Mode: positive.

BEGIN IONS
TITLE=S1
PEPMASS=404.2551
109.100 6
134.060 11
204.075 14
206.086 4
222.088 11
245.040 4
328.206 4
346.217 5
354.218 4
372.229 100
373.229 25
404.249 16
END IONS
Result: Unknown. Retention 6.1 min.

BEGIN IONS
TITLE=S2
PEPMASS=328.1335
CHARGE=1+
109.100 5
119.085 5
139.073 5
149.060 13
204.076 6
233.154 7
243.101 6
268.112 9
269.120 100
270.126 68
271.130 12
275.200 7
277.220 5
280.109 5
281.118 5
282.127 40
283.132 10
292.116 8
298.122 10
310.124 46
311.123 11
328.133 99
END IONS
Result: The ion is C22H18NO2+. Confidence 0.92. Retention 6.2 min.
Annotated peaks: 119.085 C9H11+; 149.060 C9H9O2+; 268.112 C20H14N+ (C2H4O2 lost); 269.120 C20H15N+•; 282.127 C21H16N+ (CH2O2 lost); 298.122 C21H16NO+ (CH2O lost); 310.124 C22H16NO+ (H2O lost); 328.133 C22H18NO2+ precursor

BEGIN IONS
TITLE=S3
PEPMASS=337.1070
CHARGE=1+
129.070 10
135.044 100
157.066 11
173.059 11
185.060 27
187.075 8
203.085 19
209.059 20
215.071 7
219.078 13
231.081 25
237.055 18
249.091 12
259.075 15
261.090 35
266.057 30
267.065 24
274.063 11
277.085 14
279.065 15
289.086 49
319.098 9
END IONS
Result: C20H18O6, seen as [M+H-H2O]+. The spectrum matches Sesamin, c1cc2c(cc1C1OCC3C(c4ccc5c(c4)OCO5)OCC13)OCO2 (MSI level 2). Retention 6.3 min.
Annotated peaks: 129.070 C10H9+; 135.044 C8H7O2+; 157.066 C11H9O+; 185.060 C12H9O2+; 187.075 C12H11O2+; 203.085 C16H11+; 209.059 C14H9O2+; 215.071 C13H11O3+; 231.081 C17H11O+; 237.055 C15H9O3+; 249.091 C17H13O2+ (C3H4O3 lost); 259.075 C18H11O2+ (C2H6O3 lost); 261.090 C18H13O2+ (C2H4O3 lost); 266.057 C16H10O4+•; 267.065 C16H11O4+ (C4H6O lost); 274.063 C18H10O3+•; 279.065 C17H11O4+ (C3H6O lost); 289.086 C19H13O3+ (CH4O2 lost)

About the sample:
Source given for the study: food metagenome
Acquired on: maXis
Study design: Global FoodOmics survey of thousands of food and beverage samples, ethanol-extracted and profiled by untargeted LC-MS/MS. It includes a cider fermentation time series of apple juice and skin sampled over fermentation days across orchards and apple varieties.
Run details: extract: ethanol-water; method: C18 reverse phase, positive ESI, maXis Impact HD; material: food
Project: GFOP - Food - Plate1-26;28
Tags: Food, Global FoodOmics, GFOP, Beverage
